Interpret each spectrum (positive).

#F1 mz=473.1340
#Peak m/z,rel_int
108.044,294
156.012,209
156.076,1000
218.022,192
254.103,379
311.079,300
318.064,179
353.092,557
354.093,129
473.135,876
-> Likely formula C18H24N4O9S ([M+H]+, ion C18H25N4O9S+). Class: Benzene and substituted derivatives. Estimated probability 0.99. Elutes at 220 s.
Peak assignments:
  108.044 = C6H6NO+
  156.012 = C6H6NO2S+
  156.076 = C6H10N3O2+
  254.103 = C12H16NO5+
  473.135 = C18H25N4O9S+ (precursor)
Possible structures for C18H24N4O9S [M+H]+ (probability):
  0.18 COc1cc(NS(=O)(=O)c2ccc(NC3OC(CO)C(O)C(O)C3O)cc2)nc(OC)n1 (in silico)
  0.82 not listed

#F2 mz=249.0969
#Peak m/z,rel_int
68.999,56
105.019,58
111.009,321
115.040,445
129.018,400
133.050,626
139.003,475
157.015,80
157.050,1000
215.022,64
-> Likely formula C10H16O7 ([M+H]+, ion C10H17O7+). Class: Carboxylic acids and derivatives. Estimated probability 0.95. Elutes at 215 s.
Peak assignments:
  105.019 = C3H5O4+
  111.009 = C5H3O3+
  115.040 = C5H7O3+
  129.018 = C5H5O4+
  133.050 = C5H9O4+
  157.050 = C7H9O4+ (loss of C3H8O3)
Possible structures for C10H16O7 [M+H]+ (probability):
  0.30 5-ethoxy-3-ethoxycarbonyl-3-hydroxy-5-oxopentanoic acid, CCOC(=O)CC(O)(CC(=O)O)C(=O)OCC
  0.29 CCOC(=O)CC(O)(CC(=O)OCC)C(=O)O
  0.05 2-ethoxy-2-(2-ethoxy-2-oxoethyl)butanedioic acid, CCOC(=O)CC(CC(=O)O)(OCC)C(=O)O
  0.36 not listed

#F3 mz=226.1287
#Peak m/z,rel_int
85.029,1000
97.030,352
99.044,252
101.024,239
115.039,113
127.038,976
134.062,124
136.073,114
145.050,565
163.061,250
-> Likely formula C8H16O6 ([M+NH4]+, ion C8H20NO6+). Class: Organooxygen compounds. Estimated probability 0.98. Elutes at 27 s.
Peak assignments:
  85.029 = C4H5O2+
  99.044 = C5H7O2+
  101.024 = C4H5O3+
  115.039 = C5H7O3+
  127.038 = C6H7O3+ (loss of C2H13NO3)
  145.050 = C6H9O4+ (loss of C2H11NO2)
  163.061 = C6H11O5+ (loss of C2H9NO)
Possible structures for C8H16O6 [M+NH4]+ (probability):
  0.45 Eleutheroside C, CCOC1OC(CO)C(O)C(O)C1O
  0.13 Ethyl beta-d-galactofuranoside, CCOC1OC(C(O)CO)C(O)C1O
  0.42 not listed

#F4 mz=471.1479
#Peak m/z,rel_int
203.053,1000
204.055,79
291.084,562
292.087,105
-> Composition C19H28NaO12+; not identified further. Estimated probability 0.91. Elutes at 73 s.
Peak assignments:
  203.053 = C6H12NaO6+
  291.084 = C13H16NaO6+

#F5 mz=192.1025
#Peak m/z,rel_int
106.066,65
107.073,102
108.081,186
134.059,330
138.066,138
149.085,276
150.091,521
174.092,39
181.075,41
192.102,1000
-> Composition C11H14NO2+; not identified further. Class: Pyridines and derivatives. Estimated probability 1.00. Elutes at 161 s.
Peak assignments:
  107.073 = C7H9N+•
  108.081 = C7H10N+ (loss of C4H4O2)
  134.059 = C8H8NO+ (loss of C3H6O)
  149.085 = C9H11NO+•
  150.091 = C9H12NO+ (loss of C2H2O)
  174.092 = C11H12NO+ (loss of H2O)
  192.102 = C11H14NO2+ (precursor)

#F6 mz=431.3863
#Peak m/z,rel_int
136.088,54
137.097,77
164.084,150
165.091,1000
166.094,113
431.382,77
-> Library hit: alpha-Tocopherol; C29H50O2; [M+H]+; CC(CCCC(C)C)CCCC(C)CCCC1(C)CCc2c(C)c(O)c(C)c(C)c2O1. The spectrum does not place double bonds or branches. (Prenol lipids). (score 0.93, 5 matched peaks). Elutes at 172 s.
Peak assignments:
  137.097 = C9H13O+
  164.084 = C10H12O2+•
  165.091 = C10H13O2+

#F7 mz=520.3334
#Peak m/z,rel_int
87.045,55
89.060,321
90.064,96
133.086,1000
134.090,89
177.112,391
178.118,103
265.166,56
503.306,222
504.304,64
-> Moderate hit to undecaethylene glycol, OCCOCCOCCOCCOCCOCCOCCOCCOCCOCCOCCO; C22H46O12 as [M+NH4]+. The formula is firmer than the structure. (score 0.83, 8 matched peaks). Elutes at 223 s.
Peak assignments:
  87.045 = C4H7O2+
  89.060 = C4H9O2+
  503.306 = C22H47O12+ (loss of NH3)

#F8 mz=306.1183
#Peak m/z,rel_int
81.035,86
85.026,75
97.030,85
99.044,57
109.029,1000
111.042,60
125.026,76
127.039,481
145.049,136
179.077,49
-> Likely formula C12H16O8 ([M+NH4]+, ion C12H20NO8+). Estimated probability 0.96. Elutes at 32 s.
Peak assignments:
  99.044 = C5H7O2+
  109.029 = C6H5O2+
  127.039 = C6H7O3+
Possible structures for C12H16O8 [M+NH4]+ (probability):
  0.23 O=Cc1ccc(COC2OC(CO)C(O)C(O)C2O)o1
  0.08 OCc1ccc(C2OCC3OC(O)C(O)C(O)C3O2)o1 (in silico)
  0.69 not listed

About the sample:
Source given for the study: food metagenome
Instrument: maXis
Preparation in this study: Standard global foodomics ethanol extraction; C18 reversed-phase UHPLC; Bruker maXis Impact QTOF, positive polarity LC-MS/MS.
Beverage category: soda
Extract: ethanol extraction
Method: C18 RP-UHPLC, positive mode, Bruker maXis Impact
Material: dr. pepper
Data set: GFOP beverage
MassIVE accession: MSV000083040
